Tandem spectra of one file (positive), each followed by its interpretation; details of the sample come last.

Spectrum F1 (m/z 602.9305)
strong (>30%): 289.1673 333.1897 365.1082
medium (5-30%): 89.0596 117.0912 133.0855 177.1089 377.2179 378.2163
Unknown. It comes off at 8.7 min.

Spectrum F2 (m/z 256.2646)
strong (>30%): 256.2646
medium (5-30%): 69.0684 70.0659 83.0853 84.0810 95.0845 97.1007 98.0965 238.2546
Likely formula C16H33NO ([M+H]+, ion C16H34NO+). Estimated probability 0.99. It comes off at 8.8 min.
Fragment ions: 256.2646 precursor; 238.2546 C16H32N+ (loss of H2O); 98.0965 C6H12N+; 97.1007 C7H13+; 95.0845 C7H11+; 84.0810 C5H10N+; 83.0853 C6H11+; 70.0659 C4H8N+; 69.0684 C5H9+

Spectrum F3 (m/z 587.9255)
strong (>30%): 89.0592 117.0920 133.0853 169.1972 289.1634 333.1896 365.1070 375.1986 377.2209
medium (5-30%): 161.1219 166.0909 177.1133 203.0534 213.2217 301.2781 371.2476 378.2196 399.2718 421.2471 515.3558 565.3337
Unassigned. It comes off at 9.0 min.

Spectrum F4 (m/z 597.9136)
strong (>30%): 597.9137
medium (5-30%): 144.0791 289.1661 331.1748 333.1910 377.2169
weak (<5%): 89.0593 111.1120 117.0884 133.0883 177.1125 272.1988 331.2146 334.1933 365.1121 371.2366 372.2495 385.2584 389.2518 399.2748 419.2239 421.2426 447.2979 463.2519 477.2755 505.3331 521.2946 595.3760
Unassigned. It comes off at 9.2 min.

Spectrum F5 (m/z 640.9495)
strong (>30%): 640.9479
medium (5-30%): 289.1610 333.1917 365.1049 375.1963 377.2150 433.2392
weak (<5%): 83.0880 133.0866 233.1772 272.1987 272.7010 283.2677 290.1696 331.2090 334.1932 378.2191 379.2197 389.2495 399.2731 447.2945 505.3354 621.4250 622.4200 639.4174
No confident match or formula. It comes off at 9.9 min.

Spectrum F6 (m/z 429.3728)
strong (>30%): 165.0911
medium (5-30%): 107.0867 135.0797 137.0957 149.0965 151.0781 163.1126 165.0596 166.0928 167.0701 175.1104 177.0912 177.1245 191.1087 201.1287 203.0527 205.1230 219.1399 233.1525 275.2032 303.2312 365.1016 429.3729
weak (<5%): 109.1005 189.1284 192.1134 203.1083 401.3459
Ion formula C29H49O2+; adduct and structure open. Estimated probability 0.99. It comes off at 10.3 min.
Fragment ions: 429.3729 precursor; 303.2312 C20H31O2+; 233.1525 C15H21O2+; 219.1399 C14H19O2+; 205.1230 C13H17O2+; 203.1083 C13H15O2+; 201.1287 C14H17O+; 177.0912 C11H13O2+; 175.1104 C12H15O+; 165.0911 C10H13O2+; 163.1126 C11H15O+; 149.0965 C10H13O+; 137.0957 C9H13O+; 135.0797 C9H11O+; 109.1005 C8H13+; 107.0867 C8H11+
Possible structures (probability): Cc1c(C)c2c(c(C)c1O)C=CC(C)(CCCC(C)CCCC(C)CCCC(C)C)O2 as [M+H]+ (0.12); Tocopherylquinone, CC1=C(C)C(=O)C(CCC(C)(O)CCCC(C)CCCC(C)CCCC(C)C)=C(C)C1=O as [M+H-H2O]+ (0.09); Cc1c(C)c2c(c(C)c1O)CCC(C)(CCCC(C)CCCC(C)CCCC(C)(C)O)O2 as [M+H-H2O]+ (0.04); 13-hydroxy-alpha-tocopherol, Cc1c(C)c2c(c(C)c1O)CCC(C)(CCCC(C)CCCC(C)CCCC(C)CO)O2 as [M+H-H2O]+ (0.03); other (0.72)

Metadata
Source given for the study: food metagenome
Mass spectrometer: maXis
Study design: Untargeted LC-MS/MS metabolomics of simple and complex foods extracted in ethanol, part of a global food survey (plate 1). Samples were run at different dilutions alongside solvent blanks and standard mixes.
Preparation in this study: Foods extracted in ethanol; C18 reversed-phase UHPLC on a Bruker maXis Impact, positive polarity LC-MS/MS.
Sample metadata: material: food; dose: 1x dilution; method: C18 RP-UHPLC, positive mode, maXis Impact; extract: ethanol
Title: FOOD Project - Plate 1
